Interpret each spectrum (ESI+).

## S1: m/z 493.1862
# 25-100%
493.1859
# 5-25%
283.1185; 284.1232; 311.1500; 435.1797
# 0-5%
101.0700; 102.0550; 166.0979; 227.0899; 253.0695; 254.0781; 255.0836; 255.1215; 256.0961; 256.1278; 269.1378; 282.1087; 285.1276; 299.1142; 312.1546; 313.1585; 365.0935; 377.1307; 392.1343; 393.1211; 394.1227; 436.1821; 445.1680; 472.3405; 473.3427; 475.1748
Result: Likely formula C21H28N6O6S ([M+H]+, ion C21H29N6O6S+). Class: Benzene and substituted derivatives. tR 3.9 min.
Peaks:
- 101.0700 = C4H9N2O+
- 102.0550 = C4H8NO2+
- 256.1278 = C11H18N3O4+
- 393.1211 = C17H21N4O5S+
- 435.1797 = C19H27N6O4S+ loss of C2H2O2
- 475.1748 = C21H27N6O5S+ loss of H2O
- 493.1859 = C21H29N6O6S+ (precursor)

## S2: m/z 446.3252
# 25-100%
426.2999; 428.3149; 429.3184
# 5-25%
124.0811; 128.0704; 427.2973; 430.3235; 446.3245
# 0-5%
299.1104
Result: The ion is C27H44NO4+. Class: Steroids and steroid derivatives. tR 4.0 min.
Peaks:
- 128.0704 = C6H10NO2+
- 428.3149 = C27H42NO3+ loss of H2O
- 446.3245 = C27H44NO4+ (precursor)

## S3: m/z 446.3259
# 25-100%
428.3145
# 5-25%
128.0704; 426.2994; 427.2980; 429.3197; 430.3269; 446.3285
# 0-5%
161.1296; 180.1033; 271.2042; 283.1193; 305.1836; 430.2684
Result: The ion is C27H44NO4+. Class: Steroids and steroid derivatives. tR 4.0 min.
Peaks:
- 128.0704 = C6H10NO2+
- 428.3145 = C27H42NO3+ loss of H2O
- 446.3285 = C27H44NO4+ (precursor)

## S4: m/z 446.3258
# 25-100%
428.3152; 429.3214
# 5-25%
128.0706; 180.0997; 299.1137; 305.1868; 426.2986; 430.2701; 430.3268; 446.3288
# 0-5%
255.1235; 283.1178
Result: The ion is C27H44NO4+. Class: Steroids and steroid derivatives. tR 4.0 min.
Peaks:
- 128.0706 = C6H10NO2+
- 180.0997 = C10H14NO2+
- 428.3152 = C27H42NO3+ loss of H2O
- 446.3288 = C27H44NO4+ (precursor)

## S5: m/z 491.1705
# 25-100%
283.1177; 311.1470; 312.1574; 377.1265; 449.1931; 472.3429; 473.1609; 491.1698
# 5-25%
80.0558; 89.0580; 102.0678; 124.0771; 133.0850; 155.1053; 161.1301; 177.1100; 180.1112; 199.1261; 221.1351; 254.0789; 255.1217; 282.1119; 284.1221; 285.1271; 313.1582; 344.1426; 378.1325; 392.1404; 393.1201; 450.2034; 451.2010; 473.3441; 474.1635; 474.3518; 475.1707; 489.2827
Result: Likely formula C21H26N6O6S ([M+H]+, ion C21H27N6O6S+). Class: Benzene and substituted derivatives. tR 4.0 min.
Peaks:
- 155.1053 = C9H15O2+
- 180.1112 = C9H14N3O+
- 199.1261 = C10H19N2S+
- 344.1426 = C18H22N3O2S+
- 377.1265 = C17H21N4O4S+
- 473.1609 = C21H25N6O5S+ loss of H2O
- 491.1698 = C21H27N6O6S+ (precursor)

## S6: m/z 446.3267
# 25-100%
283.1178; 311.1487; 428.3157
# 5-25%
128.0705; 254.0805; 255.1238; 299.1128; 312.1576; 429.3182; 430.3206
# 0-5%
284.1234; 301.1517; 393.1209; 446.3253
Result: The ion is C27H44NO4+. tR 4.1 min.
Peaks:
- 128.0705 = C6H10NO2+
- 428.3157 = C27H42NO3+ loss of H2O
- 446.3253 = C27H44NO4+ (precursor)

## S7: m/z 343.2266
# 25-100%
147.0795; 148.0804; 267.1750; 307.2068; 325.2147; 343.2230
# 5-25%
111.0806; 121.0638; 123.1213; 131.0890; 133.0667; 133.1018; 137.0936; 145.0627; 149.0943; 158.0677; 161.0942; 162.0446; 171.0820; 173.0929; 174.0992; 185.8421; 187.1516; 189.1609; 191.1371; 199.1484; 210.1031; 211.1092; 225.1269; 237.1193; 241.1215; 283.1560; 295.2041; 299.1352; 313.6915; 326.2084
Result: The ion is C22H31O3+. tR 4.2 min.
Peaks:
- 111.0806 = C7H11O+
- 121.0638 = C8H9O+
- 133.1018 = C10H13+
- 145.0627 = C10H9O+
- 147.0795 = C10H11O+
- 149.0943 = C10H13O+
- 161.0942 = C11H13O+
- 199.1484 = C15H19+
- 211.1092 = C15H15O+
- 225.1269 = C16H17O+
- 241.1215 = C16H17O2+
- 267.1750 = C19H23O+ loss of C3H8O2
- 295.2041 = C21H27O+ loss of CH4O2
- 325.2147 = C22H29O2+ loss of H2O
- 343.2230 = C22H31O3+ (precursor)
Possible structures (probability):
- megestrol, CC(=O)C1(O)CCC2C3C=C(C)C4=CC(=O)CCC4(C)C3CCC21C as [M+H]+, p=0.25
- CC1(C)C(=O)C=CC2(C)C1CC(O)C1(C)C2CCC23CC21CCC3=O as [M+H]+, p=0.05
- Neomacrophorin VII, C=C1CCC2C(C)(C)C(O)CCC2(C)C1CC12OC1C(O)C(C)=CC2=O as [M+H-H2O]+, p=0.04
- something else, p=0.66

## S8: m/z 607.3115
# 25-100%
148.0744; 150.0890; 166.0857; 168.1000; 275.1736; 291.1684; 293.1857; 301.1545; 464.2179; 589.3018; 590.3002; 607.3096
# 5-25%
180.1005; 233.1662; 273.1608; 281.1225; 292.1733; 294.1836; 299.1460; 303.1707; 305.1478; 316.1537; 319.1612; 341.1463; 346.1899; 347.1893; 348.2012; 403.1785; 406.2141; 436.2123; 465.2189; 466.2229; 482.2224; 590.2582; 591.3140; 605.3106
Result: Likely formula C33H42N4O7 ([M+H]+, ion C33H43N4O7+). Class: Tetrapyrroles and derivatives. tR 4.2 min.
Peaks:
- 148.0744 = C9H10NO+
- 166.0857 = C9H12NO2+
- 180.1005 = C10H14NO2+
- 273.1608 = C21H21+
- 275.1736 = C16H23N2O2+
- 281.1225 = C12H17N4O4+
- 291.1684 = C16H23N2O3+
- 293.1857 = C16H25N2O3+
- 294.1836 = C20H24NO+
- 301.1545 = C17H21N2O3+
- 305.1478 = C16H21N2O4+
- 316.1537 = C18H22NO4+
- 346.1899 = C22H24N3O+
- 347.1893 = C14H27N4O6+
- 348.2012 = C16H30NO7+
- 436.2123 = C26H30NO5+
- 482.2224 = C26H32N3O6+
- 589.3018 = C33H41N4O6+ loss of H2O
- 607.3096 = C33H43N4O7+ (precursor)

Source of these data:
Organism: Homo sapiens
Acquired on: maXis impact HD
Run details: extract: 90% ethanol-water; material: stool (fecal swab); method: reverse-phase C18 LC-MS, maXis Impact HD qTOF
Project: American Gut Phase 1 - Metabolomics
